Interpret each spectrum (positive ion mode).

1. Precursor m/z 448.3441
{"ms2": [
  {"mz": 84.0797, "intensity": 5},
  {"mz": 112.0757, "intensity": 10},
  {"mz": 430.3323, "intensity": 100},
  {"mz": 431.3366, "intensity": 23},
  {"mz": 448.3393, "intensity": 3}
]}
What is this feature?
The ion is C27H46NO4+. Likely class: Steroids and steroid derivatives. Eluted at 2.4 min.
Annotated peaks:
  448.3393 = precursor
  430.3323 = C27H44NO3+ (loss of H2O)
  112.0757 = C6H10NO+
  84.0797 = C5H10N+

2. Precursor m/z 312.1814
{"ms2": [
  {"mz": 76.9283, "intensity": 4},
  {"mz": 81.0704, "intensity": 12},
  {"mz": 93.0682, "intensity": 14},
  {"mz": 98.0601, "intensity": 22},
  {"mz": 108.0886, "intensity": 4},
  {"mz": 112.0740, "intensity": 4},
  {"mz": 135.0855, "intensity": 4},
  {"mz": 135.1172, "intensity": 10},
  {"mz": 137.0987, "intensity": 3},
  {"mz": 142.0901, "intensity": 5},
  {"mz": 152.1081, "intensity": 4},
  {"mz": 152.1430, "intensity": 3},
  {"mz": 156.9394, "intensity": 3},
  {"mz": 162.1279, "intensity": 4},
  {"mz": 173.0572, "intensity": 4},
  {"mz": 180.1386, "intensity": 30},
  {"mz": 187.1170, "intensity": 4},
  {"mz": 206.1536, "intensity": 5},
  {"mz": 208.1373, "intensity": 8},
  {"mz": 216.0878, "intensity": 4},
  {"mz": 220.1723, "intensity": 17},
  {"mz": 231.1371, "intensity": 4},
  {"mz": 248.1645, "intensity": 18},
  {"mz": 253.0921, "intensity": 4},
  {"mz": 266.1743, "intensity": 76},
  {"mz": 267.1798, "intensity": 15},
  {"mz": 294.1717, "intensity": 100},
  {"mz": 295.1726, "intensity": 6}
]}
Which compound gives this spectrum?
The ion is C16H26NO5+. Eluted at 2.6 min.
Annotated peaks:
  294.1717 = C16H24NO4+ (loss of H2O)
  266.1743 = C15H24NO3+ (loss of CH2O2)
  248.1645 = C15H22NO2+ (loss of CH2O2 + H2O)
  220.1723 = C14H22NO+ (loss of C2H4O4)
  206.1536 = C13H20NO+ (loss of C3H6O4)
  180.1386 = C11H18NO+ (loss of C5H8O4)
  135.1172 = C10H15+ (loss of C6H11NO5)
  98.0601 = C5H8NO+
  93.0682 = C7H9+
  81.0704 = C6H9+

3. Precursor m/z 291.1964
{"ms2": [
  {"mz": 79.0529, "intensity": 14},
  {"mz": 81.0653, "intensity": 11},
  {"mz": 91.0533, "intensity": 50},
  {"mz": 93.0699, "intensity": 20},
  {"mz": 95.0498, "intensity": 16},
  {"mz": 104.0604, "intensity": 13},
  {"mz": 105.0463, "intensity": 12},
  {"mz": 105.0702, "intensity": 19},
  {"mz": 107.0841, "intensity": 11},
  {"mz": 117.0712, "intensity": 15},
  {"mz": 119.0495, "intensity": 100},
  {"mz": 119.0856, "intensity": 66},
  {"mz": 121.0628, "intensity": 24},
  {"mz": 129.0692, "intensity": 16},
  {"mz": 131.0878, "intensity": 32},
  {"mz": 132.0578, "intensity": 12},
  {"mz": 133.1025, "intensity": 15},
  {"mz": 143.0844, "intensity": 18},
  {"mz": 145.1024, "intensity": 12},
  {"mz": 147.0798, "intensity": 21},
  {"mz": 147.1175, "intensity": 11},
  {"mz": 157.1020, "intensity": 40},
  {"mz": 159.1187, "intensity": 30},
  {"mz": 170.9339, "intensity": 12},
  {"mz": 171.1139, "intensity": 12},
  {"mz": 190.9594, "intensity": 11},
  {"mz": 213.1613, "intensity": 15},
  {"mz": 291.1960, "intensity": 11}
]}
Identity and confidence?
The ion is C18H27O3+. Eluted at 2.7 min.
Annotated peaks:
  291.1960 = precursor
  159.1187 = C12H15+ (loss of C6H12O3)
  157.1020 = C12H13+ (loss of C6H14O3)
  147.1175 = C11H15+ (loss of C7H12O3)
  147.0798 = C10H11O+ (loss of C8H16O2)
  145.1024 = C11H13+ (loss of C7H14O3)
  143.0844 = C11H11+ (loss of C7H16O3)
  133.1025 = C10H13+ (loss of C8H14O3)
  129.0692 = C10H9+ (loss of C8H18O3)
  119.0856 = C9H11+ (loss of C9H16O3)
  119.0495 = C8H7O+ (loss of C10H20O2)
  117.0712 = C9H9+ (loss of C9H18O3)
  107.0841 = C8H11+ (loss of C10H16O3)
  105.0702 = C8H9+ (loss of C10H18O3)
  95.0498 = C6H7O+ (loss of C12H20O2)
  93.0699 = C7H9+ (loss of C11H18O3)
  91.0533 = C7H7+
  79.0529 = C6H7+
Possible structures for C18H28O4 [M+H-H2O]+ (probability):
  COC(=O)C=CC(C)=CCC(O)C(C)=CCCC(C)C(C)=O (in silico) (13%)
  none of these (87%)

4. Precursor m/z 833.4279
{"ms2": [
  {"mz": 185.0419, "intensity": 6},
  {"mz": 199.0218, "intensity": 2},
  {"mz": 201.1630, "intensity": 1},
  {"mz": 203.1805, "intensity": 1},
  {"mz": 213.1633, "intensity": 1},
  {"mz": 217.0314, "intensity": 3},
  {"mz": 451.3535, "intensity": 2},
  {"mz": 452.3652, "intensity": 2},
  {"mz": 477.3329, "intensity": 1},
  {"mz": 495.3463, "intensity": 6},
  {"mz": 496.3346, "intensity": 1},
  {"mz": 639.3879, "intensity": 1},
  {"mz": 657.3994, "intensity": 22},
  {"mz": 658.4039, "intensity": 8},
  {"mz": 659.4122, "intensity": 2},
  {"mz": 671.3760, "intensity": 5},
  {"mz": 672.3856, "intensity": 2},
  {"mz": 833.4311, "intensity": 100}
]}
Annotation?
Ilexoside xlviii, CC1(C)CCC2(C(=O)OC3OC(CO)C(O)C(O)C3O)CCC3(C)C(=CCC4C5(C)CCC(OC6OC(C(=O)O)C(O)C(O)C6O)C(C)(CO)C5CCC43C)C2C1 or a close isomer (C42H66O15, [M+Na]+). Likely class: Prenol lipids. Eluted at 3.0 min.
Annotated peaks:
  833.4311 = precursor
  671.3760 = C36H56NaO10+ (loss of C6H10O5)
  657.3994 = C36H58NaO9+ (loss of C6H8O6)
  185.0419 = C6H10NaO5+
Possible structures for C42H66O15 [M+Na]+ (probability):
  Ilexoside xlviii, CC1(C)CCC2(C(=O)OC3OC(CO)C(O)C(O)C3O)CCC3(C)C(=CCC4C5(C)CCC(OC6OC(C(=O)O)C(O)C(O)C6O)C(C)(CO)C5CCC43C)C2C1 (11%)
  Cynarasaponin C, CC1CCC2(C(=O)OC3OC(CO)C(O)C(O)C3O)CCC3(C)C(=CCC4C5(C)CCC(OC6OC(C(=O)O)C(O)C(O)C6O)C(C)(CO)C5CCC43C)C2C1C (4%)
  none of these (85%)

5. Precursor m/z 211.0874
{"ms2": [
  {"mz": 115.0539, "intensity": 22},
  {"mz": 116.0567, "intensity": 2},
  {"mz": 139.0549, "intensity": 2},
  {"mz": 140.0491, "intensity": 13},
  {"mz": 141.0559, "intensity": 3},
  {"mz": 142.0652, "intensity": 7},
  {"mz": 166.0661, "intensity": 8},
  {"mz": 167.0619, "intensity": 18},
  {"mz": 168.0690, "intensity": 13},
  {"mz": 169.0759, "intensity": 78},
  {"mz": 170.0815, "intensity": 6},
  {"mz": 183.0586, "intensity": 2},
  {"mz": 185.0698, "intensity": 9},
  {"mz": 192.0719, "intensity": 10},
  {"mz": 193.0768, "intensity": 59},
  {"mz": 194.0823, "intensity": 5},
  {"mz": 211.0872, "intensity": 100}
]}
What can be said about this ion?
1-acetyl beta carboline, CC(=O)c1nccc2c1[nH]c1ccccc12; C13H10N2O, [M+H]+. No standard was run. Likely class: Harmala alkaloids. Eluted at 3.1 min.
Annotated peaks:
  211.0872 = precursor
  193.0768 = C13H9N2+ (loss of H2O)
  185.0698 = C11H9N2O+ (loss of C2H2)
  169.0759 = C11H9N2+ (loss of C2H2O)
  167.0619 = C11H7N2+ (loss of C2H4O)
  166.0661 = C12H8N+ (loss of CH3NO)
  142.0652 = C10H8N+ (loss of C3H3NO)
  140.0491 = C10H6N+ (loss of C3H5NO)
  115.0539 = C9H7+ (loss of C4H4N2O)
Possible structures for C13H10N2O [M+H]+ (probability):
  1-acetyl beta carboline, CC(=O)c1nccc2c1[nH]c1ccccc12 (93%)
  none of these (7%)

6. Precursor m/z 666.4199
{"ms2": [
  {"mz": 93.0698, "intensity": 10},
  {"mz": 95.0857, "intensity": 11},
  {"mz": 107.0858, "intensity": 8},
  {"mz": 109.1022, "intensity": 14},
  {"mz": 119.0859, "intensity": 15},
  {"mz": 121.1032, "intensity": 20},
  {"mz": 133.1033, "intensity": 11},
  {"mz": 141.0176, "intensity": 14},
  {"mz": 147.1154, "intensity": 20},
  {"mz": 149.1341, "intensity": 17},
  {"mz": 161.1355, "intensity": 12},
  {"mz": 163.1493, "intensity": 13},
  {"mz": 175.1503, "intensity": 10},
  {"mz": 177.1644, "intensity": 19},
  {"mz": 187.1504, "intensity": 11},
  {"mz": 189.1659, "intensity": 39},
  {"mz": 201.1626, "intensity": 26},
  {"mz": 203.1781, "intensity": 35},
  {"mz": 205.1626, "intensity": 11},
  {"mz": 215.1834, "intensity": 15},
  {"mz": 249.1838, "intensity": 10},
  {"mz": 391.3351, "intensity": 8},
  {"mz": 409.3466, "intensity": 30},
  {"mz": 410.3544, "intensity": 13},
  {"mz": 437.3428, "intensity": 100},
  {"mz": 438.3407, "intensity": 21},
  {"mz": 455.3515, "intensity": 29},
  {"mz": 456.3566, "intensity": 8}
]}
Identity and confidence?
The ion is C36H60NO10+. Eluted at 3.5 min.
Annotated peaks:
  455.3515 = C30H47O3+
  437.3428 = C30H45O2+
  409.3466 = C29H45O+
  391.3351 = C29H43+
  249.1838 = C16H25O2+
  203.1781 = C15H23+
  201.1626 = C15H21+
  189.1659 = C14H21+
  187.1504 = C14H19+
  177.1644 = C13H21+
  175.1503 = C13H19+
  163.1493 = C12H19+
  149.1341 = C11H17+
  147.1154 = C11H15+
  141.0176 = C6H5O4+
  133.1033 = C10H13+
  121.1032 = C9H13+
  119.0859 = C9H11+
  109.1022 = C8H13+
  107.0858 = C8H11+
  95.0857 = C7H11+
  93.0698 = C7H9+

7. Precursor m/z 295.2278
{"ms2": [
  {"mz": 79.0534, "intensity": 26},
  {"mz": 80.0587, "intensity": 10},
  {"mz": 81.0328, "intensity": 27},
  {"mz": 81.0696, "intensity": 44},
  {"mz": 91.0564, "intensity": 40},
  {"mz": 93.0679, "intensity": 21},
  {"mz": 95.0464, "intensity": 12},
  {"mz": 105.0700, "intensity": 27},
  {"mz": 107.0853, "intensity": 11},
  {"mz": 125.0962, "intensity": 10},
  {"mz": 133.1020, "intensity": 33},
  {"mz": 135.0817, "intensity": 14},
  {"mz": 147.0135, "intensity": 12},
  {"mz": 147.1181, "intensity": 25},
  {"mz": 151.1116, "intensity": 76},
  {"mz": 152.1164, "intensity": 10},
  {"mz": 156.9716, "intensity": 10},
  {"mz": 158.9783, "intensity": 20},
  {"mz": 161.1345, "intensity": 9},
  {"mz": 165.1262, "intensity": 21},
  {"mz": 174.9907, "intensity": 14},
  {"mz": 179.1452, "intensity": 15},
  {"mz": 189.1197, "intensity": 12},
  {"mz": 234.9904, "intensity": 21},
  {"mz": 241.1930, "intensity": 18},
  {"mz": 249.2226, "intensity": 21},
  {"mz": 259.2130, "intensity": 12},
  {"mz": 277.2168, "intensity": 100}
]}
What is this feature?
The ion is C18H31O3+. Eluted at 4.0 min.
Annotated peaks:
  277.2168 = C18H29O2+ (loss of H2O)
  249.2226 = C17H29O+ (loss of CH2O2)
  241.1930 = C18H25+ (loss of 3 H2O)
  179.1452 = C12H19O+ (loss of C6H12O2)
  165.1262 = C11H17O+ (loss of C7H14O2)
  161.1345 = C12H17+ (loss of C6H14O3)
  151.1116 = C10H15O+ (loss of C8H16O2)
  147.1181 = C11H15+ (loss of C7H16O3)
  135.0817 = C9H11O+ (loss of C9H20O2)
  133.1020 = C10H13+ (loss of C8H18O3)
  125.0962 = C8H13O+ (loss of C10H18O2)
  107.0853 = C8H11+ (loss of C10H20O3)
  105.0700 = C8H9+ (loss of C10H22O3)
  81.0696 = C6H9+
  81.0328 = C5H5O+
  79.0534 = C6H7+

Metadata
MS platform: Maxis II HD Bruker q-TOF
Study design: A library of pure natural product standards isolated from various species was analyzed by untargeted LC-MS/MS in positive ion mode to build spectral libraries. of 96-well plates were pooled by column, and blank runs are included.
Run type: standard
Project: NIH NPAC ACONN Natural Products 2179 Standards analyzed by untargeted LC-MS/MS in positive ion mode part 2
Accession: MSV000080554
